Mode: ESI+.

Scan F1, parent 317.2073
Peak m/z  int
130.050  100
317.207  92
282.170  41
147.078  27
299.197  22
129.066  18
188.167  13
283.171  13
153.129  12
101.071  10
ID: C15H29N2O5+; most likely C15H28N2O5 as [M+H]+. No structure assigned. Class: Carboxylic acids and derivatives. Elutes at 3.7 min.
Structure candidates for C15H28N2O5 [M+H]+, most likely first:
  3-hydroxydecanoyl glutamine, CCCCCCCC(O)CC(=O)NC(CCC(N)=O)C(=O)O (in silico) 9%
  NC(=O)CCC(NC(=O)CCCCCCCCCO)C(=O)O (in silico) 4%
  not listed 87%
Annotated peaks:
  101.071: C4H9N2O+
  129.066: C5H9N2O2+
  130.050: C5H8NO3+
  147.078: C5H11N2O3+
  153.129: C10H17O+
  188.167: C10H22NO2+
  282.170: C15H24NO4+
  299.197: C15H27N2O4+
  317.207: C15H29N2O5+ precursor

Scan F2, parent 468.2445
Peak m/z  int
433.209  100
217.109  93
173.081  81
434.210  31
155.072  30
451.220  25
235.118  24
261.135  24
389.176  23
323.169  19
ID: Composition C20H38NO11+; not identified further. Elutes at 3.5 min.
Annotated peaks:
  155.072: C8H11O3+
  173.081: C8H13O4+
  235.118: C10H19O6+
  261.135: C12H21O6+
  323.169: C14H27O8+
  433.209: C20H33O10+
  451.220: C20H35O11+

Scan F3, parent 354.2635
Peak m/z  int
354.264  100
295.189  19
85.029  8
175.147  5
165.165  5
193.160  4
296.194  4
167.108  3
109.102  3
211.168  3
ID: Lipid: CAR 13:2 (C20H35NO4, [M+H]+). Elutes at 4.7 min.
Annotated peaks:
  85.029: C4H5O2+
  109.102: C8H13+
  165.165: C12H21+
  167.108: C10H15O2+
  175.147: C13H19+
  193.160: C13H21O+
  211.168: C13H23O2+
  295.189: C17H27O4+
  354.264: C20H36NO4+ precursor

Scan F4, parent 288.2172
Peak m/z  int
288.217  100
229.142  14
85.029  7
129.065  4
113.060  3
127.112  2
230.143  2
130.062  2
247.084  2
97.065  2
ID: Composition C15H30NO4+; not identified further. Class: Fatty Acyls. Elutes at 3.6 min.
Annotated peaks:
  85.029: C4H5O2+
  97.065: C6H9O+
  113.060: C6H9O2+
  127.112: C8H15O+
  229.142: C12H21O4+
  288.217: C15H30NO4+ precursor

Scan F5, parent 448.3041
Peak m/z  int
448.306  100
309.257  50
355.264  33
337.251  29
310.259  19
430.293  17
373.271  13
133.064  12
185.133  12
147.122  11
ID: Composition C26H42NO5+; not identified further. Class: Steroids and steroid derivatives. Elutes at 4.5 min.
Annotated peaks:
  133.064: C9H9O+
  185.133: C14H17+
  309.257: C23H33+
  337.251: C24H33O+
  355.264: C24H35O2+
  373.271: C24H37O3+
  430.293: C26H40NO4+
  448.306: C26H42NO5+ precursor

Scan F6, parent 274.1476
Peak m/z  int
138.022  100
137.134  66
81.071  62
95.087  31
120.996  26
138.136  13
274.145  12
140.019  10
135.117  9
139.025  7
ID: C13H24NO3S+; most likely C13H23NO3S as [M+H]+. No structure assigned. Class: Prenol lipids. Elutes at 3.4 min.
Structure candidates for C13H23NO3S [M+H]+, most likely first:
  CC1(C)C2CCC1(C)C(NC(=O)CS(C)(=O)=O)C2 (in silico) 14%
  not listed 86%
Annotated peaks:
  81.071: C6H9+
  95.087: C7H11+
  120.996: C3H5O3S+
  135.117: C10H15+
  137.134: C10H17+
  138.022: C3H8NO3S+
  274.145: C13H24NO3S+ precursor

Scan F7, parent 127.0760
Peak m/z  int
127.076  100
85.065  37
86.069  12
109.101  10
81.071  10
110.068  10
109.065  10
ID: Composition C7H11O2+; not identified further. Elutes at 2.5 min.
Annotated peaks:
  81.071: C6H9+
  85.065: C5H9O+
  109.065: C7H9O+
  127.076: C7H11O2+ precursor

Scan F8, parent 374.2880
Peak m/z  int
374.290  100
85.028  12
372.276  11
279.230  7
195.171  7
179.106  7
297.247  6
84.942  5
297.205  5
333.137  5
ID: [M+H]+ of CAR 13:0;O, C20H39NO5 (rule-based lipid annotation). Elutes at 4.5 min.
Annotated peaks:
  85.028: C4H5O2+
  179.106: C11H15O2+
  279.230: C18H31O2+
  297.205: C17H29O4+
  374.290: C20H40NO5+ precursor

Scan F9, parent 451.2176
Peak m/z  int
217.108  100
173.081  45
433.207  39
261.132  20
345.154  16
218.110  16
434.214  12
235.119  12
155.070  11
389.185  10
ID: C20H35O11+; most likely C20H34O11 as [M+H]+. No structure assigned. Class: Carboxylic acids and derivatives. Elutes at 3.5 min.
Structure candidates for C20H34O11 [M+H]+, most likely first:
  O=C(O)CCCCC(=O)OCCOCCOC(=O)CCCCC(=O)OCCOCCO (in silico) 6%
  O=C(CCCCC(=O)OCCOCCOC(=O)CCCCC(=O)OCCO)OCCO (in silico) 4%
  not listed 90%
Annotated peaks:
  155.070: C8H11O3+
  173.081: C8H13O4+
  217.108: C10H17O5+
  235.119: C10H19O6+
  261.132: C12H21O6+
  345.154: C16H25O8+
  389.185: C18H29O9+
  433.207: C20H33O10+

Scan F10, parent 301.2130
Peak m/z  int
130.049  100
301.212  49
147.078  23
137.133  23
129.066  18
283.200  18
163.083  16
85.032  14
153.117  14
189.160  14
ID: C15H29N2O4+; most likely C15H28N2O4 as [M+H]+. No structure assigned. Class: Carboxylic acids and derivatives. Elutes at 4.1 min.
Structure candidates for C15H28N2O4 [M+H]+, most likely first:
  Gln-C10:0, CCCCCCCCCC(=O)NC(CCC(N)=O)C(=O)O 14%
  not listed 86%
Annotated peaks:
  129.066: C5H9N2O2+
  130.049: C5H8NO3+
  137.133: C10H17+
  147.078: C5H11N2O3+
  189.160: C9H21N2O2+
  283.200: C15H27N2O3+
  301.212: C15H29N2O4+ precursor

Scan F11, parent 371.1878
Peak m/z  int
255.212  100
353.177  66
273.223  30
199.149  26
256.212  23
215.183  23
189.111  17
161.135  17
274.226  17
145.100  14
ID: Composition C19H31O5S+; not identified further. Elutes at 4.2 min.
Annotated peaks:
  145.100: C11H13+
  161.135: C9H21S+
  189.111: C9H17O4+
  199.149: C15H19+
  215.183: C13H27S+
  255.212: C16H31S+
  273.223: C19H29O+
  353.177: C19H29O4S+

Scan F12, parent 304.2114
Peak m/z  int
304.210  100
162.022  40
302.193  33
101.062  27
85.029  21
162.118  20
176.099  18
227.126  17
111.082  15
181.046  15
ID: Lipid: CAR 8:0;O (C15H29NO5, [M+H]+). Elutes at 2.9 min.
Annotated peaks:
  85.029: C4H5O2+
  111.082: C7H11O+
  227.126: C12H19O4+
  304.210: C15H30NO5+ precursor

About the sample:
Source: Homo sapiens
Instrument: maXis
Material: skin swab, armpit
Method: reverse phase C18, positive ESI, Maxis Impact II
Time: Week 10
Clinical group: healthy
Title: Lululemon clothes study
